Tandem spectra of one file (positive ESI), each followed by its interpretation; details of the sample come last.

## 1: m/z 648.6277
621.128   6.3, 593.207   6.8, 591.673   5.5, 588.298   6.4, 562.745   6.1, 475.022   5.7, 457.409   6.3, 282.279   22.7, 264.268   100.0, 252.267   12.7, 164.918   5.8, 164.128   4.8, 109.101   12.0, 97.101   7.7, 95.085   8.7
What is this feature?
Lipid: Cer 18:1;O2/24:1 (C42H81NO3, [M+H]+). RT = 62.8 min.
Annotated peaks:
- m/z 282.279 C18H36NO+
- m/z 264.268 C18H34N+
- m/z 164.128 C7H18NO3+
- m/z 109.101 C8H13+
- m/z 97.101 C7H13+
- m/z 95.085 C7H11+

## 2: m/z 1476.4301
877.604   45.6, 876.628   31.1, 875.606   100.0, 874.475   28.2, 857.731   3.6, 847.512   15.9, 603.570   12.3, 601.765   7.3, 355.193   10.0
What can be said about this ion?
No confident match or formula. RT = 64.3 min

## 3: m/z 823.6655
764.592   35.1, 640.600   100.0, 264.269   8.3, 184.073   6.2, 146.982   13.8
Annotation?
Likely formula C46H93N2O6P ([M+Na]+, ion C46H93N2NaO6P+). (p = 0.92). RT = 64.8 min.
Annotated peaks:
- m/z 764.592 C43H84NNaO6P+
- m/z 264.269 C18H34N+
- m/z 146.982 C2H5NaO4P+

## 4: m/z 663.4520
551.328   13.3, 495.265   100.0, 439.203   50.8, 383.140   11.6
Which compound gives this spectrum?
Composition C42H64O4P+; not identified further. (p = 1.00). RT = 64.8 min.
Annotated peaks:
- m/z 551.328 C34H48O4P+
- m/z 495.265 C30H40O4P+
- m/z 439.203 C26H32O4P+
- m/z 383.140 C22H24O4P+

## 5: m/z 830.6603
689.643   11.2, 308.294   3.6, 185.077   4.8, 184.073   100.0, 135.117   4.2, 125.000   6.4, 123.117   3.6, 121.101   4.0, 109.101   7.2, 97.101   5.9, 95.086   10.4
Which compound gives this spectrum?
Composition C47H93NO8P+; not identified further. Class: Glycerophospholipids. (p = 0.97). RT = 66.3 min.
Annotated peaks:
- m/z 689.643 C45H85O4+
- m/z 184.073 C5H15NO4P+
- m/z 135.117 C10H15+
- m/z 125.000 C2H6O4P+
- m/z 121.101 C9H13+
- m/z 109.101 C8H13+
- m/z 97.101 C7H13+
- m/z 95.086 C7H11+

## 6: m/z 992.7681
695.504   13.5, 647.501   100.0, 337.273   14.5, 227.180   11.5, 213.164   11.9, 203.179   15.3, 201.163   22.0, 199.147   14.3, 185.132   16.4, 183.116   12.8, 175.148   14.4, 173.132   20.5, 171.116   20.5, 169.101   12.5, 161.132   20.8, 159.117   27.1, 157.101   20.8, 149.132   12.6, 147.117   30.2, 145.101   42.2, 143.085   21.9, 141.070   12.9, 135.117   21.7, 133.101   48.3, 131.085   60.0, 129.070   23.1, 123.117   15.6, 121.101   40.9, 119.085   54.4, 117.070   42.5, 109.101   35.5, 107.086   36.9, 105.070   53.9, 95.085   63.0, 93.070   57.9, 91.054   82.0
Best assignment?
triacylglycerol; TG 62:14; C65H98O6; [M+NH4]+. Sum composition; the individual chains are not resolved. RT = 67.7 min.
Annotated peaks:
- m/z 695.504 C47H67O4+
- m/z 647.501 C43H67O4+
- m/z 337.273 C21H37O3+
- m/z 227.180 C17H23+
- m/z 213.164 C16H21+
- m/z 203.179 C15H23+
- m/z 201.163 C15H21+
- m/z 199.147 C15H19+
- m/z 185.132 C14H17+
- m/z 183.116 C14H15+
- m/z 175.148 C13H19+
- m/z 173.132 C13H17+
- m/z 171.116 C13H15+
- m/z 169.101 C13H13+
- m/z 161.132 C12H17+
- m/z 159.117 C12H15+
- m/z 157.101 C12H13+
- m/z 149.132 C11H17+
- m/z 147.117 C11H15+
- m/z 145.101 C11H13+
- m/z 143.085 C11H11+
- m/z 141.070 C11H9+
- m/z 135.117 C10H15+
- m/z 133.101 C10H13+
- m/z 131.085 C10H11+
- m/z 129.070 C10H9+
- m/z 123.117 C9H15+
- m/z 121.101 C9H13+
- m/z 119.085 C9H11+
- m/z 117.070 C9H9+
- m/z 109.101 C8H13+
- m/z 107.086 C8H11+
- m/z 105.070 C8H9+
- m/z 95.085 C7H11+
- m/z 93.070 C7H9+
- m/z 91.054 C7H7+

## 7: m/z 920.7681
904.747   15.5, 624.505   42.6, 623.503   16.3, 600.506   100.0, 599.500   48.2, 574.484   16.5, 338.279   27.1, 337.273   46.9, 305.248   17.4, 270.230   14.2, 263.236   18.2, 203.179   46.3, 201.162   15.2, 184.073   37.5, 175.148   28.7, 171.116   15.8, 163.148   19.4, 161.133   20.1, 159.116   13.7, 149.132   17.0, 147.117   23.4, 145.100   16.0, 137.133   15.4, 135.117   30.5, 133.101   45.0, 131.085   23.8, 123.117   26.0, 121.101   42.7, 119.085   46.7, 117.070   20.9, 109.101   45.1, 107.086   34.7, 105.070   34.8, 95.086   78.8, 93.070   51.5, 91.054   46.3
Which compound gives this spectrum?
[M+NH4]+ of TG 56:8, C59H98O6 (rule-based lipid annotation). Only the total of carbons and double bonds is known. RT = 68.5 min.
Annotated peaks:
- m/z 623.503 C41H67O4+
- m/z 599.500 C39H67O4+
- m/z 574.484 C36H64NO4+
- m/z 337.273 C21H37O3+
- m/z 305.248 C20H33O2+
- m/z 263.236 C18H31O+
- m/z 203.179 C15H23+
- m/z 175.148 C13H19+
- m/z 163.148 C12H19+
- m/z 161.133 C12H17+
- m/z 159.116 C12H15+
- m/z 149.132 C11H17+
- m/z 147.117 C11H15+
- m/z 145.100 C11H13+
- m/z 137.133 C10H17+
- m/z 135.117 C10H15+
- m/z 133.101 C10H13+
- m/z 131.085 C10H11+
- m/z 123.117 C9H15+
- m/z 121.101 C9H13+
- m/z 119.085 C9H11+
- m/z 117.070 C9H9+
- m/z 109.101 C8H13+
- m/z 107.086 C8H11+
- m/z 105.070 C8H9+
- m/z 95.086 C7H11+
- m/z 93.070 C7H9+
- m/z 91.054 C7H7+

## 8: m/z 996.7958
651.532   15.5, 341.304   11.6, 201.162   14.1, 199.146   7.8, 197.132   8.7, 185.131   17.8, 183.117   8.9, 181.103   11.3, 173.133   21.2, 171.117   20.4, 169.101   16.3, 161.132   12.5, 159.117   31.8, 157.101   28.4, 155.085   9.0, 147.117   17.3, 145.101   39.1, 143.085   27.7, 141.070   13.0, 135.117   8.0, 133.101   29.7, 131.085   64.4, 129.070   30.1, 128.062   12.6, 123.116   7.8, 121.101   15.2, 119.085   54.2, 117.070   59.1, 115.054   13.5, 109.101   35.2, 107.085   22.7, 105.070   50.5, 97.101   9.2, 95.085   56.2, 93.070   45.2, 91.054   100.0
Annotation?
Tentative composition C65H106NO6+. RT = 69.5 min.
Annotated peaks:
- m/z 651.532 C43H71O4+
- m/z 341.304 C21H41O3+
- m/z 197.132 C15H17+
- m/z 183.117 C14H15+
- m/z 173.133 C13H17+
- m/z 171.117 C13H15+
- m/z 169.101 C13H13+
- m/z 161.132 C12H17+
- m/z 159.117 C12H15+
- m/z 157.101 C12H13+
- m/z 155.085 C12H11+
- m/z 147.117 C11H15+
- m/z 145.101 C11H13+
- m/z 143.085 C11H11+
- m/z 141.070 C11H9+
- m/z 135.117 C10H15+
- m/z 133.101 C10H13+
- m/z 131.085 C10H11+
- m/z 129.070 C10H9+
- m/z 128.062 C10H8+•
- m/z 123.116 C9H15+
- m/z 121.101 C9H13+
- m/z 119.085 C9H11+
- m/z 117.070 C9H9+
- m/z 115.054 C9H7+
- m/z 109.101 C8H13+
- m/z 107.085 C8H11+
- m/z 105.070 C8H9+
- m/z 97.101 C7H13+
- m/z 95.085 C7H11+
- m/z 93.070 C7H9+
- m/z 91.054 C7H7+

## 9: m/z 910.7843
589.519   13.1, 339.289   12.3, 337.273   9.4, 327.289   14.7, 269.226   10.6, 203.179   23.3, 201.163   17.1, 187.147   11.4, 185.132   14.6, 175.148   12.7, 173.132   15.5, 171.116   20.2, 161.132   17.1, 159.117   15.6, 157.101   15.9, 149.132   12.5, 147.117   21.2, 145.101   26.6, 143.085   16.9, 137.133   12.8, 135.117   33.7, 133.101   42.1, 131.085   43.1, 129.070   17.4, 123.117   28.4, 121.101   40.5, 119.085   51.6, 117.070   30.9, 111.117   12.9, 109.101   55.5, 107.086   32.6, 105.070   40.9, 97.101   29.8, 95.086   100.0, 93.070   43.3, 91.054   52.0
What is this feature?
Likely formula C58H100O6 ([M+NH4]+, ion C58H104NO6+). (p = 0.99). RT = 69.9 min.
Annotated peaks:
- m/z 589.519 C38H69O4+
- m/z 339.289 C21H39O3+
- m/z 337.273 C21H37O3+
- m/z 327.289 C20H39O3+
- m/z 269.226 C20H29+
- m/z 203.179 C15H23+
- m/z 201.163 C15H21+
- m/z 187.147 C14H19+
- m/z 185.132 C14H17+
- m/z 175.148 C13H19+
- m/z 173.132 C13H17+
- m/z 171.116 C13H15+
- m/z 161.132 C12H17+
- m/z 159.117 C12H15+
- m/z 157.101 C12H13+
- m/z 149.132 C11H17+
- m/z 147.117 C11H15+
- m/z 145.101 C11H13+
- m/z 143.085 C11H11+
- m/z 137.133 C10H17+
- m/z 135.117 C10H15+
- m/z 133.101 C10H13+
- m/z 131.085 C10H11+
- m/z 129.070 C10H9+
- m/z 123.117 C9H15+
- m/z 121.101 C9H13+
- m/z 119.085 C9H11+
- m/z 117.070 C9H9+
- m/z 111.117 C8H15+
- m/z 109.101 C8H13+
- m/z 107.086 C8H11+
- m/z 105.070 C8H9+
- m/z 97.101 C7H13+
- m/z 95.086 C7H11+
- m/z 93.070 C7H9+
- m/z 91.054 C7H7+

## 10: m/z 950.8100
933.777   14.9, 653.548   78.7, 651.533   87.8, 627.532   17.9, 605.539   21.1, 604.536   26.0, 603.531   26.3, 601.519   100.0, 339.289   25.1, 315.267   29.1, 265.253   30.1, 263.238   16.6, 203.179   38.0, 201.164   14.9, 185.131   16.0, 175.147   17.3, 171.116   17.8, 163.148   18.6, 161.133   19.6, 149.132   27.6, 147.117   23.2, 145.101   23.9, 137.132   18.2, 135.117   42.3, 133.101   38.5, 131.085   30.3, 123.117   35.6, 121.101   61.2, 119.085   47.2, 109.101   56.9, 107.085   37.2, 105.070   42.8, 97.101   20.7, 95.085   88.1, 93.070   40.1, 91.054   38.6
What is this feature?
Composition C61H108NO6+; not identified further. Class: Glycerolipids. (p = 1.00). RT = 70.0 min.
Annotated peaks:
- m/z 653.548 C43H73O4+
- m/z 651.533 C43H71O4+
- m/z 627.532 C41H71O4+
- m/z 605.539 C38H71NO4+•
- m/z 601.519 C39H69O4+
- m/z 339.289 C21H39O3+
- m/z 315.267 C22H35O+
- m/z 265.253 C18H33O+
- m/z 263.238 C18H31O+
- m/z 203.179 C15H23+
- m/z 201.164 C15H21+
- m/z 175.147 C13H19+
- m/z 171.116 C13H15+
- m/z 163.148 C12H19+
- m/z 161.133 C12H17+
- m/z 149.132 C11H17+
- m/z 147.117 C11H15+
- m/z 145.101 C11H13+
- m/z 137.132 C10H17+
- m/z 135.117 C10H15+
- m/z 133.101 C10H13+
- m/z 131.085 C10H11+
- m/z 123.117 C9H15+
- m/z 121.101 C9H13+
- m/z 119.085 C9H11+
- m/z 109.101 C8H13+
- m/z 107.085 C8H11+
- m/z 105.070 C8H9+
- m/z 97.101 C7H13+
- m/z 95.085 C7H11+
- m/z 93.070 C7H9+
- m/z 91.054 C7H7+

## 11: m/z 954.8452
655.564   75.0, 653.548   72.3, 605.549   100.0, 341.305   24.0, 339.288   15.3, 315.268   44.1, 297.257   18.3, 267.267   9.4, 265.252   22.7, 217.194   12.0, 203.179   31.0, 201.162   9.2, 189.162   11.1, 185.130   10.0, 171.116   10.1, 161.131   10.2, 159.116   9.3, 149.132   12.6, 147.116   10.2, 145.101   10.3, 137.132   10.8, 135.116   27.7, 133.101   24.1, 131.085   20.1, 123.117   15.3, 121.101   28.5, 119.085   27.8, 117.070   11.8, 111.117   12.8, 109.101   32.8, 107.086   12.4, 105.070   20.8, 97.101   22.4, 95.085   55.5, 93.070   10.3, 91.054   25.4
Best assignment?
Level 3: TG 58:5 | C61H108O6 | [M+NH4]+. RT = 71.5 min.
Annotated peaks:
- m/z 655.564 C43H75O4+
- m/z 653.548 C43H73O4+
- m/z 605.549 C39H73O4+
- m/z 341.305 C21H41O3+
- m/z 339.288 C21H39O3+
- m/z 315.268 C22H35O+
- m/z 297.257 C22H33+
- m/z 265.252 C18H33O+
- m/z 217.194 C16H25+
- m/z 203.179 C15H23+
- m/z 159.116 C12H15+
- m/z 149.132 C11H17+
- m/z 147.116 C11H15+
- m/z 145.101 C11H13+
- m/z 137.132 C10H17+
- m/z 135.116 C10H15+
- m/z 133.101 C10H13+
- m/z 131.085 C10H11+
- m/z 123.117 C9H15+
- m/z 121.101 C9H13+
- m/z 119.085 C9H11+
- m/z 117.070 C9H9+
- m/z 111.117 C8H15+
- m/z 109.101 C8H13+
- m/z 107.086 C8H11+
- m/z 105.070 C8H9+
- m/z 97.101 C7H13+
- m/z 95.085 C7H11+
- m/z 93.070 C7H9+
- m/z 91.054 C7H7+

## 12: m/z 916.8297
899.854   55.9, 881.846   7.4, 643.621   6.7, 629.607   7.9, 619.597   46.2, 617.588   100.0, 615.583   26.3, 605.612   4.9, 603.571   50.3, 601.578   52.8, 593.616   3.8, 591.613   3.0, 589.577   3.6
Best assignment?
Tentative composition C58H110NO6+. RT = 71.6 min.
Annotated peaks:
- m/z 643.621 C40H83O5+
- m/z 629.607 C39H81O5+
- m/z 617.588 C41H77O3+
- m/z 603.571 C40H75O3+
- m/z 601.578 C37H77O5+

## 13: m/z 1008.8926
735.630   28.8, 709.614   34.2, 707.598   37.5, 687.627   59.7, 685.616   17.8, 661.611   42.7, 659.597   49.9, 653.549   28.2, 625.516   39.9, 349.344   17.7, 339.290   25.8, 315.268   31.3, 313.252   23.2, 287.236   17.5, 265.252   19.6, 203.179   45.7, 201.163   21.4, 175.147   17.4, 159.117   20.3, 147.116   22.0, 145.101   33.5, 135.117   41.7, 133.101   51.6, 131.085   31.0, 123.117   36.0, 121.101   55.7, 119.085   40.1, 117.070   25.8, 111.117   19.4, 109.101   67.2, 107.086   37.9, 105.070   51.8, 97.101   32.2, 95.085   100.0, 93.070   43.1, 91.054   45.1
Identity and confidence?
Lipid: TG 62:6 (C65H114O6, [M+NH4]+). RT = 72.2 min.
Annotated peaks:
- m/z 735.630 C49H83O4+
- m/z 709.614 C47H81O4+
- m/z 707.598 C47H79O4+
- m/z 687.627 C45H83O4+
- m/z 661.611 C43H81O4+
- m/z 659.597 C43H79O4+
- m/z 653.549 C43H73O4+
- m/z 625.516 C41H69O4+
- m/z 339.290 C21H39O3+
- m/z 315.268 C22H35O+
- m/z 313.252 C22H33O+
- m/z 287.236 C20H31O+
- m/z 265.252 C18H33O+
- m/z 203.179 C15H23+
- m/z 201.163 C15H21+
- m/z 175.147 C13H19+
- m/z 159.117 C12H15+
- m/z 147.116 C11H15+
- m/z 145.101 C11H13+
- m/z 135.117 C10H15+
- m/z 133.101 C10H13+
- m/z 131.085 C10H11+
- m/z 123.117 C9H15+
- m/z 121.101 C9H13+
- m/z 119.085 C9H11+
- m/z 117.070 C9H9+
- m/z 111.117 C8H15+
- m/z 109.101 C8H13+
- m/z 107.086 C8H11+
- m/z 105.070 C8H9+
- m/z 97.101 C7H13+
- m/z 95.085 C7H11+
- m/z 93.070 C7H9+
- m/z 91.054 C7H7+

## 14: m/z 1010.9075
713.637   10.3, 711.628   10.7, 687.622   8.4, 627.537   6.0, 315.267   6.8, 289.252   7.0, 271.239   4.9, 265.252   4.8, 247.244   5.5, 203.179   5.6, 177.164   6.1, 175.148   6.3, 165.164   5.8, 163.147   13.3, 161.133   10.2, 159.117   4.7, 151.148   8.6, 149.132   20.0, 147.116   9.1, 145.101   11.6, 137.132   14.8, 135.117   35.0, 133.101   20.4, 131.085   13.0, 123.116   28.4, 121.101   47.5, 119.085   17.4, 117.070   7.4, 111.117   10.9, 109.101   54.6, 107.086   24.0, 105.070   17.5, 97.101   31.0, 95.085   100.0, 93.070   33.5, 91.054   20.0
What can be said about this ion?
Likely formula C65H116O6 ([M+NH4]+, ion C65H120NO6+). (p = 0.92). RT = 72.6 min.
Annotated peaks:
- m/z 711.628 C47H83O4+
- m/z 627.537 C41H71O4+
- m/z 315.267 C22H35O+
- m/z 289.252 C20H33O+
- m/z 265.252 C18H33O+
- m/z 203.179 C15H23+
- m/z 177.164 C13H21+
- m/z 175.148 C13H19+
- m/z 165.164 C12H21+
- m/z 163.147 C12H19+
- m/z 161.133 C12H17+
- m/z 159.117 C12H15+
- m/z 151.148 C11H19+
- m/z 149.132 C11H17+
- m/z 147.116 C11H15+
- m/z 145.101 C11H13+
- m/z 137.132 C10H17+
- m/z 135.117 C10H15+
- m/z 133.101 C10H13+
- m/z 131.085 C10H11+
- m/z 123.116 C9H15+
- m/z 121.101 C9H13+
- m/z 119.085 C9H11+
- m/z 117.070 C9H9+
- m/z 111.117 C8H15+
- m/z 109.101 C8H13+
- m/z 107.086 C8H11+
- m/z 105.070 C8H9+
- m/z 97.101 C7H13+
- m/z 95.085 C7H11+
- m/z 93.070 C7H9+
- m/z 91.054 C7H7+

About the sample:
Species: Mus musculus
Acquired on: LTQ Orbitrap Velos
Material: lung
Time: 4 days
Method: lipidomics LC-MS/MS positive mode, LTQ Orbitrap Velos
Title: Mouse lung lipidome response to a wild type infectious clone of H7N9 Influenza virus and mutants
